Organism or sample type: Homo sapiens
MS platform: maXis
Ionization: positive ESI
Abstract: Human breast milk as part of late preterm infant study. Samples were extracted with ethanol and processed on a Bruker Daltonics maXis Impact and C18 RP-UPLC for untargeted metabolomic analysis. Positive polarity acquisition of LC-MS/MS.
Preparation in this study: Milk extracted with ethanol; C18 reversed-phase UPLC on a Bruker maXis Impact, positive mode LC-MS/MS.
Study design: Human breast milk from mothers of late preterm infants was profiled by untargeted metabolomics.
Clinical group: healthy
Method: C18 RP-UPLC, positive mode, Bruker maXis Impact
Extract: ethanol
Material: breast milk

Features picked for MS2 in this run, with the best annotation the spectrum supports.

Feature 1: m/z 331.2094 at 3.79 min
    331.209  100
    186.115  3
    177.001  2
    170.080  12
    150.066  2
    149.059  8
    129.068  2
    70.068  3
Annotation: Unknown.

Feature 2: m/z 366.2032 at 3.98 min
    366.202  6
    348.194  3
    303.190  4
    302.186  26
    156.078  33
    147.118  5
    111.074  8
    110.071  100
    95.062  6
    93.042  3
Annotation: Likely formula C18H27N3O5 ([M+H]+, ion C18H28N3O5+).
Assigned peaks: 366.202: C18H28N3O5+ (precursor); 302.186: C17H24N3O2+ loss of CH2O2 + H2O; 156.078: C6H10N3O2+; 110.071: C5H8N3+

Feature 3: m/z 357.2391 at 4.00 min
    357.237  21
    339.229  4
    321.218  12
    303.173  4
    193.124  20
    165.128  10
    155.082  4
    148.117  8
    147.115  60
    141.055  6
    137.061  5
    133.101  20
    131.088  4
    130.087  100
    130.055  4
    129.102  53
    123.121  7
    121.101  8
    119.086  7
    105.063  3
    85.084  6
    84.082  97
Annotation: Likely formula C18H32N2O5 ([M+H]+, ion C18H33N2O5+).
Assigned peaks: 357.237: C18H33N2O5+ (precursor); 321.218: C18H29N2O3+ loss of 2 H2O; 165.128: C11H17O+ loss of C7H16N2O4; 141.055: C7H9O3+; 137.061: C8H9O2+; 133.101: C10H13+; 130.087: C6H12NO2+; 129.102: C6H13N2O+; 121.101: C9H13+; 119.086: C9H11+; 84.082: C5H10N+

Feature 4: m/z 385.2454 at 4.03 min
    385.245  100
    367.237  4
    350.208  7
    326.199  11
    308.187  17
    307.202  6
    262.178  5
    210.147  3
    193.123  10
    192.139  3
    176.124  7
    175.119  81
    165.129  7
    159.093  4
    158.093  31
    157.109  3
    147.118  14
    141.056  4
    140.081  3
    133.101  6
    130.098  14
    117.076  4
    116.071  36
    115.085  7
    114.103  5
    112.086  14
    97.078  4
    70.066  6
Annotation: Likely formula C18H32N4O5 ([M+H]+, ion C18H33N4O5+).
Assigned peaks: 385.245: C18H33N4O5+ (precursor); 350.208: C18H28N3O4+ loss of H2O + NH3; 307.202: C17H27N2O3+ loss of CH6N2O2; 193.123: C12H17O2+ loss of C6H16N4O3; 175.119: C6H15N4O2+; 158.093: C6H12N3O2+; 133.101: C10H13+; 130.098: C5H12N3O+; 116.071: C5H10NO2+; 114.103: C5H12N3+; 112.086: C5H10N3+; 70.066: C4H8N+

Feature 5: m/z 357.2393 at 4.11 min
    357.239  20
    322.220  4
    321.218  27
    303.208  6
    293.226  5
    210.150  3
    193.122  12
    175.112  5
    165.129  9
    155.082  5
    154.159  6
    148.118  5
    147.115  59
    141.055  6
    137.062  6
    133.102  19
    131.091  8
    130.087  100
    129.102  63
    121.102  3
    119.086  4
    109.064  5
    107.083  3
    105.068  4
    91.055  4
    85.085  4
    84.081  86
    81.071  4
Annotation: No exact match. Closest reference: FA 10:1 amide of lysine ([M+H]+ 299.2329), shifted by +58.0055 (+C2H2O2). 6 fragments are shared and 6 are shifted. Formula C18H32N2O5, [M+H]+. The formula is firmer than the structure.
Assigned peaks: 357.239: C18H33N2O5+ (precursor); 321.218: C18H29N2O3+ loss of 2 H2O; 210.150: C12H20NO2+ loss of C6H13NO3; 193.122: C12H17O2+ loss of C6H16N2O3; 130.087: C6H12NO2+; 129.102: C6H13N2O+; 84.081: C5H10N+; 81.071: C6H9+

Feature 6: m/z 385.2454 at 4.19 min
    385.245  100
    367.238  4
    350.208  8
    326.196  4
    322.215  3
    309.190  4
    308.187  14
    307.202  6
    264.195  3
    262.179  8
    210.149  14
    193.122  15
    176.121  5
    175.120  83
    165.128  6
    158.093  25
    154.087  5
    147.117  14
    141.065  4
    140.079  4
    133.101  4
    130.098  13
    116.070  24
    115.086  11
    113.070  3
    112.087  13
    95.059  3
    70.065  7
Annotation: Likely formula C18H32N4O5 ([M+H]+, ion C18H33N4O5+). Class: Carboxylic acids and derivatives.
Assigned peaks: 385.245: C18H33N4O5+ (precursor); 350.208: C18H28N3O4+ loss of H2O + NH3; 326.196: C17H28NO5+ loss of CH5N3; 307.202: C17H27N2O3+ loss of CH6N2O2; 210.149: C12H20NO2+ loss of C6H13N3O3; 193.122: C12H17O2+ loss of C6H16N4O3; 175.120: C6H15N4O2+; 165.128: C11H17O+; 158.093: C6H12N3O2+; 154.087: C8H12NO2+; 147.117: C11H15+; 133.101: C10H13+; 130.098: C5H12N3O+; 116.070: C5H10NO2+; 112.087: C5H10N3+; 70.065: C4H8N+

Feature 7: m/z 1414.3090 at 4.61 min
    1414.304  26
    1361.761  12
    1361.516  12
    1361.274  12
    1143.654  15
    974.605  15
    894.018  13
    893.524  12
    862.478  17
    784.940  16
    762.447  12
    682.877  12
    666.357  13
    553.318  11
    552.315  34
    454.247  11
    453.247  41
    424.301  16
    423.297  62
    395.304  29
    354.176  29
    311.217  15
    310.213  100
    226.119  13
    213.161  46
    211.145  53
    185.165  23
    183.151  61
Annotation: Not annotated.

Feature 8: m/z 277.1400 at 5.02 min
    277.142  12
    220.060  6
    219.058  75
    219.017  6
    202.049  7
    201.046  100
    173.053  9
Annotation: No confident match or formula.

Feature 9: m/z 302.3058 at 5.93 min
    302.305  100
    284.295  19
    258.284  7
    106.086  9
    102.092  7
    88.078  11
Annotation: Ion formula C18H40NO2+; adduct and structure open.
Assigned peaks: 302.305: C18H40NO2+ (precursor); 284.295: C18H38NO+ loss of H2O

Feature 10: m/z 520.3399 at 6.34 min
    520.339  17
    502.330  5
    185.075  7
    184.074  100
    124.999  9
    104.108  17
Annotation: lysophosphatidylcholine; LPC 18:2; C26H50NO7P; [M+H]+. Double-bond position and branching are not determined.
Assigned peaks: 520.339: C26H51NO7P+ (precursor); 502.330: C26H49NO6P+ loss of H2O; 184.074: C5H15NO4P+; 124.999: C2H6O4P+; 104.108: C5H14NO+

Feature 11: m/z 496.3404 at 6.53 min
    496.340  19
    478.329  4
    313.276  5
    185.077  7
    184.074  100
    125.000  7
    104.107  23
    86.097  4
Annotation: Fragments are those of a lysophosphatidylcholine. Mass fits LPC 16:0, C24H50NO7P, as [M+H]+. Branching and the place of the chain on the backbone are not determined.
Assigned peaks: 496.340: C24H51NO7P+ (precursor); 184.074: C5H15NO4P+; 125.000: C2H6O4P+; 104.107: C5H14NO+; 86.097: C5H12N+

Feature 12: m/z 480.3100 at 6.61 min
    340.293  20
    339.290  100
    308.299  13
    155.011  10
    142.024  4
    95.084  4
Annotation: LPE 18:1, C23H46NO7P, [M+H]+; lysophosphatidylethanolamine by its class-specific fragments. The chain is known only by its carbons and double bonds.
Assigned peaks: 339.290: C21H39O3+ loss of C2H8NO4P; 155.011: C3H8O5P+

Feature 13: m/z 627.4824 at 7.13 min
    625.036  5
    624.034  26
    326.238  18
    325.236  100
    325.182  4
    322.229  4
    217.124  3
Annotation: Ion formula C34H68NaO8+; adduct and structure open.
Assigned peaks: 325.236: C17H34NaO4+

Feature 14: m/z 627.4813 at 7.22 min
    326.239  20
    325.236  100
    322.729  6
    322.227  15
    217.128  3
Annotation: Ion formula C34H68NaO8+; adduct and structure open. Class: Glycerolipids.
Assigned peaks: 325.236: C17H34NaO4+

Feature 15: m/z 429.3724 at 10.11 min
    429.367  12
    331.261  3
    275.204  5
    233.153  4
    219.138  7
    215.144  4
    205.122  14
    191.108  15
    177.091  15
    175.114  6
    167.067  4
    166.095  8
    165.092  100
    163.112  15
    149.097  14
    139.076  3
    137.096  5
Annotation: Ion formula C29H49O2+; adduct and structure open.
Ranked candidates for C29H48O2 [M+H]+: Cc1c(C)c2c(c(C)c1O)CCC(C)(C=CCC(C)CCCC(C)CCCC(C)C)O2, p=26%; not listed, p=74%
Assigned peaks: 233.153: C15H21O2+ loss of C14H28; 219.138: C14H19O2+; 205.122: C13H17O2+; 191.108: C12H15O2+; 177.091: C11H13O2+; 165.092: C10H13O2+; 163.112: C11H15O+; 149.097: C10H13O+; 137.096: C9H13O+
